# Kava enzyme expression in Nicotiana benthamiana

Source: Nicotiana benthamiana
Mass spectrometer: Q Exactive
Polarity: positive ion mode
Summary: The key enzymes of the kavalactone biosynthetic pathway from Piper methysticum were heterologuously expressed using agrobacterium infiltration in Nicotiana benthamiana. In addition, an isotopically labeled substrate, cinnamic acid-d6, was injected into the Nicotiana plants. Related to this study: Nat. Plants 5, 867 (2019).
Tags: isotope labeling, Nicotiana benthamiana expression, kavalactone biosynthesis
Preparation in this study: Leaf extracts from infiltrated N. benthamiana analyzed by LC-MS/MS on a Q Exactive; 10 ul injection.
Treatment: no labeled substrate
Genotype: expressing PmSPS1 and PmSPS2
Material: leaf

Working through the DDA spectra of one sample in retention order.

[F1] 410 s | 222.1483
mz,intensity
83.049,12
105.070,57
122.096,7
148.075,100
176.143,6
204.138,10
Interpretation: Ion formula C13H20NO2+; adduct and structure open. Class: Fatty Acyls.
Peaks: 204.138 C13H18NO+ (H2O lost); 176.143 C12H18N+ (CH2O2 lost); 148.075 C9H10NO+ (C4H10O lost); 122.096 C8H12N+; 105.070 C8H9+; 83.049 C5H7O+

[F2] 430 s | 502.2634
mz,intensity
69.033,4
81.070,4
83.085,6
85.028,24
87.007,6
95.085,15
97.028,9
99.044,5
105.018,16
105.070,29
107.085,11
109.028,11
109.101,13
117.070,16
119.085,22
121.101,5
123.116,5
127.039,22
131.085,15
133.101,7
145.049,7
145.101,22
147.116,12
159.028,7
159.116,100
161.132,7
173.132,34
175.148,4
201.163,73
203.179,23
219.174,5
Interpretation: Likely formula C24H36O10 ([M+NH4]+, ion C24H40NO10+). Class: Prenol lipids.
Peaks: 219.174 C15H23O+; 203.179 C15H23+; 201.163 C15H21+; 175.148 C13H19+; 173.132 C13H17+; 161.132 C12H17+; 159.116 C12H15+; 159.028 C6H7O5+; 147.116 C11H15+; 145.101 C11H13+; 145.049 C6H9O4+; 133.101 C10H13+; 131.085 C10H11+; 127.039 C6H7O3+; 123.116 C9H15+; 121.101 C9H13+; 119.085 C9H11+; 117.070 C9H9+; 109.101 C8H13+; 109.028 C6H5O2+; 107.085 C8H11+; 105.070 C8H9+; 105.018 C3H5O4+; 99.044 C5H7O2+; 97.028 C5H5O2+; 95.085 C7H11+; 87.007 C3H3O3+; 85.028 C4H5O2+; 83.085 C6H11+; 81.070 C6H9+; 69.033 C4H5O+

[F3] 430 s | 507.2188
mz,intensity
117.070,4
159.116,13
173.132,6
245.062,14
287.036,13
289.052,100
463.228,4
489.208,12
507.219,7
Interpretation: Likely formula C24H36O10 ([M+Na]+, ion C24H36NaO10+). Class: Prenol lipids.
Peaks: 507.219 precursor; 489.208 C24H34NaO9+ (H2O lost); 463.228 C23H36NaO8+ (CO2 lost); 289.052 C9H14NaO9+; 287.036 C9H12NaO9+; 245.062 C8H14NaO7+; 173.132 C13H17+; 159.116 C12H15+; 117.070 C9H9+

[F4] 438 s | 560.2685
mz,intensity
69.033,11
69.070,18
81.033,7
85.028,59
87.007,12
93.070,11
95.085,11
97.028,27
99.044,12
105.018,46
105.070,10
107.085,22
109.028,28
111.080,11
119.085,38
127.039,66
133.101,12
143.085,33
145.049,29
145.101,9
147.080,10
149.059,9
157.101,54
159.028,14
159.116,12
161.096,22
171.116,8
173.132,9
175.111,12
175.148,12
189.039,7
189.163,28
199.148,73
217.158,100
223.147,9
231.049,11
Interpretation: Likely formula C26H38O12 ([M+NH4]+, ion C26H42NO12+).
Peaks: 231.049 C9H11O7+; 223.147 C17H19+; 217.158 C15H21O+; 199.148 C15H19+; 189.163 C14H21+; 189.039 C7H9O6+; 175.148 C13H19+; 175.111 C12H15O+; 173.132 C13H17+; 171.116 C13H15+; 161.096 C11H13O+; 159.116 C12H15+; 159.028 C6H7O5+; 157.101 C12H13+; 149.059 C9H9O2+; 147.080 C10H11O+; 145.101 C11H13+; 145.049 C6H9O4+; 143.085 C11H11+; 133.101 C10H13+; 127.039 C6H7O3+; 119.085 C9H11+; 111.080 C7H11O+; 109.028 C6H5O2+; 107.085 C8H11+; 105.070 C8H9+; 105.018 C3H5O4+; 99.044 C5H7O2+; 97.028 C5H5O2+; 95.085 C7H11+; 93.070 C7H9+; 87.007 C3H3O3+; 85.028 C4H5O2+; 81.033 C5H5O+; 69.070 C5H9+; 69.033 C4H5O+

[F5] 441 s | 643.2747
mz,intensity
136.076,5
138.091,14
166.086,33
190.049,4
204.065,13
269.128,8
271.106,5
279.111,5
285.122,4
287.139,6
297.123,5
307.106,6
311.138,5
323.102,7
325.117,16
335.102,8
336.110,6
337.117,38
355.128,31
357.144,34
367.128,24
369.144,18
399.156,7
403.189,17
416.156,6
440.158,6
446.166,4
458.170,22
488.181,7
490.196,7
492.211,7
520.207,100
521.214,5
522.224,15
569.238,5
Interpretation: Likely formula C35H38N4O8 ([M+H]+, ion C35H39N4O8+). Class: Tetrapyrroles and derivatives.
Structure candidates for C35H38N4O8 [M+H]+, most likely first: 20% Ep-PxB-6, C=CC1=C(C)C(=Cc2[nH]c(C3c4[nH]c(Cc5[nH]c(C=O)c(C)c5CCO)c(C)c4C(=O)C3C(=O)OC)c(CCC(=O)O)c2C)NC1=O; 80% none of these
Peaks: 569.238 C32H33N4O6+ (C3H6O2 lost); 520.207 C28H30N3O7+; 492.211 C27H30N3O6+; 490.196 C27H28N3O6+; 488.181 C27H26N3O6+; 458.170 C26H24N3O5+; 403.189 C26H27O4+; 369.144 C20H21N2O5+; 367.128 C20H19N2O5+; 357.144 C19H21N2O5+; 355.128 C19H19N2O5+; 337.117 C19H17N2O4+; 335.102 C19H15N2O4+; 325.117 C18H17N2O4+; 323.102 C18H15N2O4+; 311.138 C18H19N2O3+; 297.123 C17H17N2O3+; 287.139 C16H19N2O3+; 285.122 C16H17N2O3+; 279.111 C17H15N2O2+; 271.106 C15H15N2O3+; 269.128 C16H17N2O2+; 204.065 C11H10NO3+; 190.049 C10H8NO3+; 166.086 C9H12NO2+; 138.091 C8H12NO+; 136.076 C8H10NO+

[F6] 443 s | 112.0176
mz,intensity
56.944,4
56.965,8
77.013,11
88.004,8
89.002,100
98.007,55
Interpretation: No confident match or formula.

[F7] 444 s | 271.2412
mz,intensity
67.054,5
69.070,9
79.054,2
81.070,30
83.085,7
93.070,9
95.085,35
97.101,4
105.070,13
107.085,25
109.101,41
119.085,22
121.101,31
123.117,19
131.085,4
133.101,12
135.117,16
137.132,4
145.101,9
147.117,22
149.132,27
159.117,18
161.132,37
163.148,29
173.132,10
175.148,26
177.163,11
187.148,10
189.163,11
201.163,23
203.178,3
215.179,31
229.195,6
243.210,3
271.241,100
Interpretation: Ion formula C20H31+; adduct and structure open.
Peaks: 271.241 precursor; 243.210 C18H27+ (C2H4 lost); 229.195 C17H25+ (C3H6 lost); 215.179 C16H23+ (C4H8 lost); 203.178 C15H23+ (C5H8 lost); 201.163 C15H21+ (C5H10 lost); 189.163 C14H21+ (C6H10 lost); 187.148 C14H19+ (C6H12 lost); 177.163 C13H21+ (C7H10 lost); 175.148 C13H19+ (C7H12 lost); 173.132 C13H17+ (C7H14 lost); 163.148 C12H19+; 161.132 C12H17+; 159.117 C12H15+; 149.132 C11H17+; 147.117 C11H15+; 145.101 C11H13+; 137.132 C10H17+; 135.117 C10H15+; 133.101 C10H13+; 131.085 C10H11+; 123.117 C9H15+; 121.101 C9H13+; 119.085 C9H11+; 109.101 C8H13+; 107.085 C8H11+; 105.070 C8H9+; 97.101 C7H13+; 95.085 C7H11+; 93.070 C7H9+; 83.085 C6H11+; 81.070 C6H9+; 79.054 C6H7+; 69.070 C5H9+; 67.054 C5H7+

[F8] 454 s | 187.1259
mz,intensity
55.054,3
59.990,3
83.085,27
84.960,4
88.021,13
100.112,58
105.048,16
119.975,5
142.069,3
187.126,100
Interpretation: Likely formula C9H18N2S ([M+H]+, ion C9H19N2S+).
Structure candidates for C9H18N2S [M+H]+, most likely first: 15% 1-cyclohexyl-3-ethylthiourea, CCNC(=S)NC1CCCCC1; 85% none of these
Peaks: 187.126 precursor; 142.069 C7H12NS+ (C2H7N lost); 105.048 C3H9N2S+ (C6H10 lost); 100.112 C6H14N+ (C3H5NS lost); 88.021 C3H6NS+ (C6H13N lost); 83.085 C6H11+; 59.990 CH2NS+; 55.054 C4H7+

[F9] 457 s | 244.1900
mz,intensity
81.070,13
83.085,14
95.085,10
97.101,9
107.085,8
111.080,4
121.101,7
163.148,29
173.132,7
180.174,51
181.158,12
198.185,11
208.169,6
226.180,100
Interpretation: Likely formula C13H25NO3 ([M+H]+, ion C13H26NO3+). Class: Fatty Acyls.
Structure candidates for C13H25NO3 [M+H]+, most likely first: 21% 13-amino-13-oxotridecanoic acid, NC(=O)CCCCCCCCCCCC(=O)O (in silico); 79% none of these
Peaks: 226.180 C13H24NO2+ (H2O lost); 208.169 C13H22NO+ (2 H2O lost); 198.185 C12H24NO+ (CH2O2 lost); 181.158 C12H21O+ (CH5NO2 lost); 180.174 C12H22N+ (CH2O2 + H2O lost); 173.132 C13H17+ (H9NO3 lost); 163.148 C12H19+ (CH7NO3 lost); 121.101 C9H13+; 111.080 C7H11O+; 107.085 C8H11+; 97.101 C7H13+; 95.085 C7H11+; 83.085 C6H11+; 81.070 C6H9+

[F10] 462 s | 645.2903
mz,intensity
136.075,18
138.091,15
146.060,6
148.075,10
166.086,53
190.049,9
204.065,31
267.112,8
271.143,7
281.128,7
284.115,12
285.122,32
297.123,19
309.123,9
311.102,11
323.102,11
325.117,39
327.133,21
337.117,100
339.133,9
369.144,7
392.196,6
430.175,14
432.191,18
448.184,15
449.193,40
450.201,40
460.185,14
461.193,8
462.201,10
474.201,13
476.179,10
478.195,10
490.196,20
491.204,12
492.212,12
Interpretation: Likely formula C35H40N4O8 ([M+H]+, ion C35H41N4O8+). Class: Tetrapyrroles and derivatives.
Structure candidates for C35H40N4O8 [M+H]+, most likely first: 48% C=CC1=C(C)C(Cc2[nH]c(C3c4[nH]c(Cc5[nH]c(C=O)c(C)c5CCO)c(C)c4C(=O)C3C(=O)OC)c(CCC(=O)O)c2C)NC1=O; 52% none of these
Peaks: 492.212 C27H30N3O6+; 491.204 C27H29N3O6+•; 490.196 C27H28N3O6+; 478.195 C26H28N3O6+; 476.179 C26H26N3O6+; 474.201 C27H28N3O5+; 462.201 C26H28N3O5+; 460.185 C26H26N3O5+; 450.201 C25H28N3O5+; 449.193 C25H27N3O5+•; 448.184 C22H28N2O8+•; 432.191 C25H26N3O4+; 430.175 C25H24N3O4+; 392.196 C23H26N3O3+; 369.144 C20H21N2O5+; 339.133 C19H19N2O4+; 337.117 C19H17N2O4+; 327.133 C18H19N2O4+; 325.117 C18H17N2O4+; 323.102 C18H15N2O4+; 311.102 C17H15N2O4+; 309.123 C18H17N2O3+; 297.123 C17H17N2O3+; 285.122 C16H17N2O3+; 284.115 C16H16N2O3+•; 281.128 C17H17N2O2+; 271.143 C16H19N2O2+; 267.112 C16H15N2O2+; 204.065 C11H10NO3+; 190.049 C10H8NO3+; 166.086 C9H12NO2+; 148.075 C9H10NO+; 146.060 C9H8NO+; 138.091 C8H12NO+; 136.075 C8H10NO+

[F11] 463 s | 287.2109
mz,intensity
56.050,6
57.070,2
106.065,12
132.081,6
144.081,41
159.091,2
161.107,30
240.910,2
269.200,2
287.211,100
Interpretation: Likely formula C18H26N2O ([M+H]+, ion C18H27N2O+). Class: Pyridines and derivatives.
Structure candidates for C18H26N2O [M+H]+, most likely first: 48% CCCCCCCC(=O)N1CC=CCC1c1cccnc1; 52% none of these
Peaks: 287.211 precursor; 269.200 C18H25N2+ (H2O lost); 161.107 C10H13N2+; 159.091 C10H11N2+; 144.081 C10H10N+; 132.081 C9H10N+; 106.065 C7H8N+; 57.070 C4H9+; 56.050 C3H6N+

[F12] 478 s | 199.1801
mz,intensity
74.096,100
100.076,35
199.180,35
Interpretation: Likely formula C11H22N2O ([M+H]+, ion C11H23N2O+). Class: Organic carbonic acids and derivatives.
Structure candidates for C11H22N2O [M+H]+, most likely first: 20% 3-cyclohexyl-1,1-diethylurea, CCN(CC)C(=O)NC1CCCCC1; 80% none of these
Peaks: 199.180 precursor; 100.076 C5H10NO+ (C6H13N lost); 74.096 C4H12N+

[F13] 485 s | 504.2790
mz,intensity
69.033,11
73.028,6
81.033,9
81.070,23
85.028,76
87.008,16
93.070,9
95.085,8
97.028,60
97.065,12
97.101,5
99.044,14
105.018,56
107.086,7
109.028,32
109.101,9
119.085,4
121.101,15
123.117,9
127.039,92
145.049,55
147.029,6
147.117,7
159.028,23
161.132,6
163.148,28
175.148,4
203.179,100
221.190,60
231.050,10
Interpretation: Likely formula C24H38O10 ([M+NH4]+, ion C24H42NO10+).
Peaks: 231.050 C9H11O7+; 221.190 C15H25O+; 203.179 C15H23+; 175.148 C13H19+; 163.148 C12H19+; 161.132 C12H17+; 159.028 C6H7O5+; 147.117 C11H15+; 147.029 C5H7O5+; 145.049 C6H9O4+; 127.039 C6H7O3+; 123.117 C9H15+; 121.101 C9H13+; 119.085 C9H11+; 109.101 C8H13+; 109.028 C6H5O2+; 107.086 C8H11+; 105.018 C3H5O4+; 99.044 C5H7O2+; 97.101 C7H13+; 97.065 C6H9O+; 97.028 C5H5O2+; 95.085 C7H11+; 93.070 C7H9+; 87.008 C3H3O3+; 85.028 C4H5O2+; 81.070 C6H9+; 81.033 C5H5O+; 73.028 C3H5O2+; 69.033 C4H5O+

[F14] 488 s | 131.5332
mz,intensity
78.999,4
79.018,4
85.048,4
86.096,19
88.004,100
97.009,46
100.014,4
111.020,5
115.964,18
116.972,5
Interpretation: Unassigned.

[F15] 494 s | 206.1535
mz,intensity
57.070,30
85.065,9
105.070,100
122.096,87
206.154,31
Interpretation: Likely formula C13H19NO ([M+H]+, ion C13H20NO+). Class: Fatty Acyls.
Structure candidates for C13H19NO [M+H]+, most likely first: 19% N-(2-phenylethyl)pentanamide, CCCCC(=O)NCCc1ccccc1; 19% 3-methyl-n-(2-phenylethyl)butanamide, CC(C)CC(=O)NCCc1ccccc1; 3% 2-Methylbutyric acid 2-phenylethylamide, CCC(C)C(=O)NCCc1ccccc1; 59% none of these
Peaks: 206.154 precursor; 122.096 C8H12N+ (C5H8O lost); 105.070 C8H9+; 85.065 C5H9O+; 57.070 C4H9+

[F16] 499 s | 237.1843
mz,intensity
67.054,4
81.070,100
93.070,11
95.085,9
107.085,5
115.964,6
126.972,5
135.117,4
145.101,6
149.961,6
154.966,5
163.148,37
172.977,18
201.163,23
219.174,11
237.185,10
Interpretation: Ion formula C15H25O2+; adduct and structure open.
Peaks: 237.185 precursor; 219.174 C15H23O+ (H2O lost); 201.163 C15H21+ (2 H2O lost); 163.148 C12H19+ (C3H6O2 lost); 135.117 C10H15+; 107.085 C8H11+; 95.085 C7H11+; 93.070 C7H9+; 81.070 C6H9+; 67.054 C5H7+

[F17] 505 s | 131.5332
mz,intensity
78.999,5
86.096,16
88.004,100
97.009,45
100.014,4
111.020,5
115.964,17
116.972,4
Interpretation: No confident match or formula.

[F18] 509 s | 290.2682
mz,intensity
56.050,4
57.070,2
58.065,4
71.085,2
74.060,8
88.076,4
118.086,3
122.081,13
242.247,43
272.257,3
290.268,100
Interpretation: Likely formula C16H35NO3 ([M+H]+, ion C16H36NO3+). Class: Organonitrogen compounds.
Structure candidates for C16H35NO3 [M+H]+, most likely first: 49% N,N-bis(2-hydroxyethyl)dodecan-1-amine oxide, CCCCCCCCCCCC[N+]([O-])(CCO)CCO; 51% none of these
Peaks: 290.268 precursor; 272.257 C16H34NO2+ (H2O lost); 242.247 C15H32NO+ (CH4O2 lost); 122.081 C4H12NO3+; 118.086 C5H12NO2+; 88.076 C4H10NO+; 74.060 C3H8NO+; 71.085 C5H11+; 58.065 C3H8N+; 57.070 C4H9+; 56.050 C3H6N+
